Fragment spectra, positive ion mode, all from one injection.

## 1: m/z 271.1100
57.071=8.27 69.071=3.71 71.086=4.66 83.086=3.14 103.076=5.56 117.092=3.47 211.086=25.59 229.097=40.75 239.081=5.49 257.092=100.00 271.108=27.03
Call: No annotation. tR 36.9 min.

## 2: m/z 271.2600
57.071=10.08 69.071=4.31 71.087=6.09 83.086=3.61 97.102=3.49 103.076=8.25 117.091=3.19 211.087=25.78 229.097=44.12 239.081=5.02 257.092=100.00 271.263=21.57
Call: Not annotated. tR 36.9 min.

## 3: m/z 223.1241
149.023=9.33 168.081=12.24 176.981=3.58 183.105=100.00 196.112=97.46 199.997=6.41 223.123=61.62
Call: Likely formula C15H14N2 ([M+H]+, ion C15H15N2+). tR 37.0 min.
Peaks:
- m/z 168.081 C12H10N+ (loss of C3H5N)
- m/z 183.105 C13H13N+•
- m/z 196.112 C14H14N+ (loss of HCN)
- m/z 223.123 precursor

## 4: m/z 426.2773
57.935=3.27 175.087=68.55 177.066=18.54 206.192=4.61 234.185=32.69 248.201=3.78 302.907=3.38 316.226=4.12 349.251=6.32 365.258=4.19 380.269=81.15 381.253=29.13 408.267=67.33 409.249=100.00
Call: Unassigned. tR 37.0 min.

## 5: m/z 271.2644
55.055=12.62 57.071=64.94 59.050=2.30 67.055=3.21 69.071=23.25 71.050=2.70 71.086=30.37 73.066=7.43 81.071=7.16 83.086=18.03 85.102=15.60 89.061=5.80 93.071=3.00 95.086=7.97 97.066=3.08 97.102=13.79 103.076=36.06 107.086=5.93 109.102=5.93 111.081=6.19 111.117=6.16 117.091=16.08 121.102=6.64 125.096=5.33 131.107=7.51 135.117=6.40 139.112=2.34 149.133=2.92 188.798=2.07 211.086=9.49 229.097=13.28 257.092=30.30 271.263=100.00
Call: Likely formula C17H34O2 ([M+H]+, ion C17H35O2+). Class: Fatty Acyls. tR 37.1 min.
Peaks:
- m/z 55.055 C4H7+
- m/z 57.071 C4H9+
- m/z 67.055 C5H7+
- m/z 69.071 C5H9+
- m/z 71.050 C4H7O+
- m/z 71.086 C5H11+
- m/z 73.066 C4H9O+
- m/z 81.071 C6H9+
- m/z 83.086 C6H11+
- m/z 85.102 C6H13+
- m/z 93.071 C7H9+
- m/z 95.086 C7H11+
- m/z 97.066 C6H9O+
- m/z 97.102 C7H13+
- m/z 103.076 C5H11O2+
- m/z 107.086 C8H11+
- m/z 109.102 C8H13+
- m/z 111.081 C7H11O+
- m/z 111.117 C8H15+
- m/z 117.091 C6H13O2+
- m/z 121.102 C9H13+
- m/z 125.096 C8H13O+
- m/z 131.107 C7H15O2+
- m/z 135.117 C10H15+
- m/z 149.133 C11H17+
- m/z 271.263 precursor
Chance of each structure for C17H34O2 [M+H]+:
- Methyl hexadecanoate, CCCCCCCCCCCCCCCC(=O)OC (0.38)
- not listed (0.62)

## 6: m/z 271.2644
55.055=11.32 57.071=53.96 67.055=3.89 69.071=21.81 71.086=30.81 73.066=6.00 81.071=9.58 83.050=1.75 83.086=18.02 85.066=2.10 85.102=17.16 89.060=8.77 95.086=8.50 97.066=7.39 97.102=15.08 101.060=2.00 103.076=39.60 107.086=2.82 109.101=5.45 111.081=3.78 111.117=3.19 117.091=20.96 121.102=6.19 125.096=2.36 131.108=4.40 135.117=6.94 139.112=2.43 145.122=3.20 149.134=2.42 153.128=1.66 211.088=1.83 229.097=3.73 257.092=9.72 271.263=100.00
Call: Likely formula C17H34O2 ([M+H]+, ion C17H35O2+). Class: Fatty Acyls. tR 37.1 min.
Peaks:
- m/z 55.055 C4H7+
- m/z 57.071 C4H9+
- m/z 67.055 C5H7+
- m/z 69.071 C5H9+
- m/z 71.086 C5H11+
- m/z 73.066 C4H9O+
- m/z 81.071 C6H9+
- m/z 83.086 C6H11+
- m/z 85.102 C6H13+
- m/z 95.086 C7H11+
- m/z 97.066 C6H9O+
- m/z 97.102 C7H13+
- m/z 103.076 C5H11O2+
- m/z 107.086 C8H11+
- m/z 109.101 C8H13+
- m/z 111.081 C7H11O+
- m/z 111.117 C8H15+
- m/z 117.091 C6H13O2+
- m/z 121.102 C9H13+
- m/z 125.096 C8H13O+
- m/z 131.108 C7H15O2+
- m/z 135.117 C10H15+
- m/z 139.112 C9H15O+
- m/z 145.122 C8H17O2+
- m/z 149.134 C11H17+
- m/z 271.263 precursor
Chance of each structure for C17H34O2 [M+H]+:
- Methyl hexadecanoate, CCCCCCCCCCCCCCCC(=O)OC (0.38)
- not listed (0.62)

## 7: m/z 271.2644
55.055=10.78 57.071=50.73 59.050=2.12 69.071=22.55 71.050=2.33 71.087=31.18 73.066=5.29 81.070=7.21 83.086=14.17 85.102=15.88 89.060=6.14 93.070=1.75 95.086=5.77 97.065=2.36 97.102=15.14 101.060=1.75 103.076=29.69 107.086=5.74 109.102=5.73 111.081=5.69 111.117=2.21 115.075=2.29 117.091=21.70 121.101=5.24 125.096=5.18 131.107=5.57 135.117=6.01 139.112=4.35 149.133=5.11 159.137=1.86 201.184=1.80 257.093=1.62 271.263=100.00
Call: Likely formula C17H34O2 ([M+H]+, ion C17H35O2+). tR 37.2 min.
Peaks:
- m/z 55.055 C4H7+
- m/z 57.071 C4H9+
- m/z 59.050 C3H7O+
- m/z 69.071 C5H9+
- m/z 71.050 C4H7O+
- m/z 71.087 C5H11+
- m/z 73.066 C4H9O+
- m/z 81.070 C6H9+
- m/z 83.086 C6H11+
- m/z 85.102 C6H13+
- m/z 95.086 C7H11+
- m/z 97.065 C6H9O+
- m/z 97.102 C7H13+
- m/z 103.076 C5H11O2+
- m/z 107.086 C8H11+
- m/z 109.102 C8H13+
- m/z 111.081 C7H11O+
- m/z 111.117 C8H15+
- m/z 115.075 C6H11O2+
- m/z 117.091 C6H13O2+
- m/z 121.101 C9H13+
- m/z 125.096 C8H13O+
- m/z 131.107 C7H15O2+
- m/z 135.117 C10H15+
- m/z 139.112 C9H15O+
- m/z 149.133 C11H17+
- m/z 271.263 precursor
Chance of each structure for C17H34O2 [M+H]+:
- Methyl hexadecanoate, CCCCCCCCCCCCCCCC(=O)OC (0.38)
- not listed (0.62)

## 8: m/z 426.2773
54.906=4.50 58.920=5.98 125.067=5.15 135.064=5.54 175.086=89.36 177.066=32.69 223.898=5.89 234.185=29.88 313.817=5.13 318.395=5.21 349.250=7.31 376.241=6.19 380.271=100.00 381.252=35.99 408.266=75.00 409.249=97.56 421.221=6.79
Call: No annotation. tR 37.2 min.

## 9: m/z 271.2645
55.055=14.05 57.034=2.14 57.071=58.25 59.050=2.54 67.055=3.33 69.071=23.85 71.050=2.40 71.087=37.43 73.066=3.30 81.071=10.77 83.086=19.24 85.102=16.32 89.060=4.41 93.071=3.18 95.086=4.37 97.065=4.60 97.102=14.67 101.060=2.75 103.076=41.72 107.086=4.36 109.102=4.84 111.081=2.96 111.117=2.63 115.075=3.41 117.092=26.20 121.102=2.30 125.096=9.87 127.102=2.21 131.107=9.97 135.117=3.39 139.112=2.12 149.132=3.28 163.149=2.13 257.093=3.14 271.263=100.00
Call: Likely formula C17H34O2 ([M+H]+, ion C17H35O2+). Class: Fatty Acyls. tR 37.2 min.
Peaks:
- m/z 55.055 C4H7+
- m/z 57.071 C4H9+
- m/z 59.050 C3H7O+
- m/z 67.055 C5H7+
- m/z 69.071 C5H9+
- m/z 71.050 C4H7O+
- m/z 71.087 C5H11+
- m/z 73.066 C4H9O+
- m/z 81.071 C6H9+
- m/z 83.086 C6H11+
- m/z 85.102 C6H13+
- m/z 93.071 C7H9+
- m/z 95.086 C7H11+
- m/z 97.065 C6H9O+
- m/z 97.102 C7H13+
- m/z 101.060 C5H9O2+
- m/z 103.076 C5H11O2+
- m/z 107.086 C8H11+
- m/z 109.102 C8H13+
- m/z 111.081 C7H11O+
- m/z 111.117 C8H15+
- m/z 115.075 C6H11O2+
- m/z 117.092 C6H13O2+
- m/z 125.096 C8H13O+
- m/z 131.107 C7H15O2+
- m/z 135.117 C10H15+
- m/z 271.263 precursor
Chance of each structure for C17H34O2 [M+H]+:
- Methyl hexadecanoate, CCCCCCCCCCCCCCCC(=O)OC (0.38)
- not listed (0.62)

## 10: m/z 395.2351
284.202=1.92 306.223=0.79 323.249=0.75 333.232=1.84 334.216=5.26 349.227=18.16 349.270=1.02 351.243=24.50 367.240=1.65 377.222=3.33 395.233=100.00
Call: No annotation. tR 37.2 min.

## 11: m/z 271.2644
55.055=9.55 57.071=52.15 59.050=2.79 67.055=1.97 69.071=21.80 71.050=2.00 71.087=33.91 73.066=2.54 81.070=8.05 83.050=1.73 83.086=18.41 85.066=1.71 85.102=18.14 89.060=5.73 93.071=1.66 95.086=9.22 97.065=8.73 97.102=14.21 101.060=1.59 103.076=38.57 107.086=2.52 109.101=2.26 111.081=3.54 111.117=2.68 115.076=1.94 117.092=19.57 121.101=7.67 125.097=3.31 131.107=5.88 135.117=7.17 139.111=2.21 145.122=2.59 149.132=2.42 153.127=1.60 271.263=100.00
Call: Likely formula C17H34O2 ([M+H]+, ion C17H35O2+). tR 37.3 min.
Peaks:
- m/z 55.055 C4H7+
- m/z 57.071 C4H9+
- m/z 59.050 C3H7O+
- m/z 69.071 C5H9+
- m/z 71.087 C5H11+
- m/z 73.066 C4H9O+
- m/z 81.070 C6H9+
- m/z 83.086 C6H11+
- m/z 85.102 C6H13+
- m/z 95.086 C7H11+
- m/z 97.065 C6H9O+
- m/z 97.102 C7H13+
- m/z 103.076 C5H11O2+
- m/z 107.086 C8H11+
- m/z 109.101 C8H13+
- m/z 111.081 C7H11O+
- m/z 111.117 C8H15+
- m/z 117.092 C6H13O2+
- m/z 121.101 C9H13+
- m/z 125.097 C8H13O+
- m/z 131.107 C7H15O2+
- m/z 135.117 C10H15+
- m/z 145.122 C8H17O2+
- m/z 271.263 precursor
Chance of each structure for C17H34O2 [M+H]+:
- Methyl hexadecanoate, CCCCCCCCCCCCCCCC(=O)OC (0.38)
- not listed (0.62)

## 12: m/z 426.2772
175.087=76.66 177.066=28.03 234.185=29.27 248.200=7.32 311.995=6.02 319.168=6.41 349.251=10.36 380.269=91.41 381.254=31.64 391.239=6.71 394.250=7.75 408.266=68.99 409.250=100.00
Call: The ion is C25H36N3O3+. tR 37.3 min.
Peaks:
- m/z 175.087 C10H11N2O+
- m/z 349.251 C20H33N2O3+ (loss of C5H3N)
- m/z 391.239 C25H31N2O2+ (loss of H2O + NH3)
- m/z 394.250 C24H32N3O2+ (loss of CH4O)
- m/z 408.266 C25H34N3O2+ (loss of H2O)
- m/z 409.250 C25H33N2O3+ (loss of NH3)

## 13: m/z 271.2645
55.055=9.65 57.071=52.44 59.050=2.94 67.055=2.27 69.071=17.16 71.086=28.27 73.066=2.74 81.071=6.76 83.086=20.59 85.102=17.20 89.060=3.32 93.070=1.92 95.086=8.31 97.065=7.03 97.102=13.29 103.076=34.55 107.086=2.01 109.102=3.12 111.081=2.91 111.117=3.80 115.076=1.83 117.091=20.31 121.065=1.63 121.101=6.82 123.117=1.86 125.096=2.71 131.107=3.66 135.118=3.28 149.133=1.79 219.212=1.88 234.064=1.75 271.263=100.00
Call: Likely formula C17H34O2 ([M+H]+, ion C17H35O2+). Class: Fatty Acyls. tR 37.3 min.
Peaks:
- m/z 55.055 C4H7+
- m/z 57.071 C4H9+
- m/z 59.050 C3H7O+
- m/z 67.055 C5H7+
- m/z 69.071 C5H9+
- m/z 71.086 C5H11+
- m/z 73.066 C4H9O+
- m/z 81.071 C6H9+
- m/z 83.086 C6H11+
- m/z 85.102 C6H13+
- m/z 95.086 C7H11+
- m/z 97.065 C6H9O+
- m/z 97.102 C7H13+
- m/z 103.076 C5H11O2+
- m/z 109.102 C8H13+
- m/z 111.081 C7H11O+
- m/z 111.117 C8H15+
- m/z 117.091 C6H13O2+
- m/z 121.101 C9H13+
- m/z 125.096 C8H13O+
- m/z 131.107 C7H15O2+
- m/z 135.118 C10H15+
- m/z 271.263 precursor
Chance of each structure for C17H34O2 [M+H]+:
- Methyl hexadecanoate, CCCCCCCCCCCCCCCC(=O)OC (0.38)
- not listed (0.62)

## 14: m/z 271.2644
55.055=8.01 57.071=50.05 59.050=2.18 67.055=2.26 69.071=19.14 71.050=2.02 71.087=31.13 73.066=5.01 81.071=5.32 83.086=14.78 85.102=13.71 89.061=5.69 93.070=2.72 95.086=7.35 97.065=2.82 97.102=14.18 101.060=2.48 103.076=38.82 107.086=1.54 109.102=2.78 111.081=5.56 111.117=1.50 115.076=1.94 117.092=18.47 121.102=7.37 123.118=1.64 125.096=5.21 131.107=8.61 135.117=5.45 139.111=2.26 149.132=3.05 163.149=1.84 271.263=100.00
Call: Likely formula C17H34O2 ([M+H]+, ion C17H35O2+). Class: Fatty Acyls. tR 37.4 min.
Peaks:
- m/z 55.055 C4H7+
- m/z 57.071 C4H9+
- m/z 59.050 C3H7O+
- m/z 67.055 C5H7+
- m/z 69.071 C5H9+
- m/z 71.050 C4H7O+
- m/z 71.087 C5H11+
- m/z 73.066 C4H9O+
- m/z 81.071 C6H9+
- m/z 83.086 C6H11+
- m/z 85.102 C6H13+
- m/z 93.070 C7H9+
- m/z 95.086 C7H11+
- m/z 97.065 C6H9O+
- m/z 97.102 C7H13+
- m/z 101.060 C5H9O2+
- m/z 103.076 C5H11O2+
- m/z 109.102 C8H13+
- m/z 111.081 C7H11O+
- m/z 117.092 C6H13O2+
- m/z 121.102 C9H13+
- m/z 125.096 C8H13O+
- m/z 131.107 C7H15O2+
- m/z 135.117 C10H15+
- m/z 271.263 precursor
Chance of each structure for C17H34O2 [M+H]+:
- Methyl hexadecanoate, CCCCCCCCCCCCCCCC(=O)OC (0.38)
- not listed (0.62)

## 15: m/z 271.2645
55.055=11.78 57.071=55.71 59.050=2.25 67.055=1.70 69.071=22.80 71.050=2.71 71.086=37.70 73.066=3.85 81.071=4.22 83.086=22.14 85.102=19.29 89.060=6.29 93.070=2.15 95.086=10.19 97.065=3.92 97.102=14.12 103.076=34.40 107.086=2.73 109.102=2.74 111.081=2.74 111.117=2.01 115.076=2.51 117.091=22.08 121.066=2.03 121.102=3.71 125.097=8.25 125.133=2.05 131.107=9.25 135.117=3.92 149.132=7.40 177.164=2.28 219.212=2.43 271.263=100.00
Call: Likely formula C17H34O2 ([M+H]+, ion C17H35O2+). Class: Fatty Acyls. tR 37.4 min.
Peaks:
- m/z 55.055 C4H7+
- m/z 57.071 C4H9+
- m/z 59.050 C3H7O+
- m/z 69.071 C5H9+
- m/z 71.050 C4H7O+
- m/z 71.086 C5H11+
- m/z 73.066 C4H9O+
- m/z 81.071 C6H9+
- m/z 83.086 C6H11+
- m/z 85.102 C6H13+
- m/z 95.086 C7H11+
- m/z 97.065 C6H9O+
- m/z 97.102 C7H13+
- m/z 103.076 C5H11O2+
- m/z 107.086 C8H11+
- m/z 109.102 C8H13+
- m/z 111.081 C7H11O+
- m/z 115.076 C6H11O2+
- m/z 117.091 C6H13O2+
- m/z 121.102 C9H13+
- m/z 125.097 C8H13O+
- m/z 131.107 C7H15O2+
- m/z 135.117 C10H15+
- m/z 219.212 C16H27+ (loss of CH8O2)
- m/z 271.263 precursor
Chance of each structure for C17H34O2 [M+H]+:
- Methyl hexadecanoate, CCCCCCCCCCCCCCCC(=O)OC (0.38)
- not listed (0.62)

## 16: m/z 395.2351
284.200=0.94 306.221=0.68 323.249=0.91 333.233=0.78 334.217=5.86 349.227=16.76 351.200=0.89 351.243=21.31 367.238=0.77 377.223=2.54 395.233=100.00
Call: Not annotated. tR 37.5 min.

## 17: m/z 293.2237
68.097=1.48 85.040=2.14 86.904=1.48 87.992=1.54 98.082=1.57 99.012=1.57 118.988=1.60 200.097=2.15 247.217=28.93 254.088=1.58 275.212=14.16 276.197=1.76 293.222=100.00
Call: Not annotated. tR 37.6 min.

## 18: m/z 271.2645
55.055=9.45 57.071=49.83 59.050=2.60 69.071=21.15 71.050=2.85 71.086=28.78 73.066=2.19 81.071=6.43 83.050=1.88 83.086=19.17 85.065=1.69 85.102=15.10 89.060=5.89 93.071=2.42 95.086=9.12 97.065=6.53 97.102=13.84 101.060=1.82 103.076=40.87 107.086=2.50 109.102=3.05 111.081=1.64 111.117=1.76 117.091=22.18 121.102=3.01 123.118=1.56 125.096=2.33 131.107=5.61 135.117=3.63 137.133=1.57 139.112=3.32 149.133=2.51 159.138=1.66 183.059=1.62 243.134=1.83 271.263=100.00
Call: Likely formula C17H34O2 ([M+H]+, ion C17H35O2+). Class: Fatty Acyls. tR 37.8 min.
Peaks:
- m/z 55.055 C4H7+
- m/z 57.071 C4H9+
- m/z 59.050 C3H7O+
- m/z 69.071 C5H9+
- m/z 71.050 C4H7O+
- m/z 71.086 C5H11+
- m/z 73.066 C4H9O+
- m/z 81.071 C6H9+
- m/z 83.086 C6H11+
- m/z 85.102 C6H13+
- m/z 93.071 C7H9+
- m/z 95.086 C7H11+
- m/z 97.065 C6H9O+
- m/z 97.102 C7H13+
- m/z 103.076 C5H11O2+
- m/z 107.086 C8H11+
- m/z 109.102 C8H13+
- m/z 117.091 C6H13O2+
- m/z 121.102 C9H13+
- m/z 125.096 C8H13O+
- m/z 131.107 C7H15O2+
- m/z 135.117 C10H15+
- m/z 139.112 C9H15O+
- m/z 149.133 C11H17+
- m/z 271.263 precursor
Chance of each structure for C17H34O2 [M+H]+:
- Methyl hexadecanoate, CCCCCCCCCCCCCCCC(=O)OC (0.38)
- not listed (0.62)

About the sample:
Source: Streptomyces coelicolor
Mass spectrometer: Diones UltiMate 3000
Preparation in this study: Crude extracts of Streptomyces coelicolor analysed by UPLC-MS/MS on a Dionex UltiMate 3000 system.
Title: Streptomyces data August 2019
Repository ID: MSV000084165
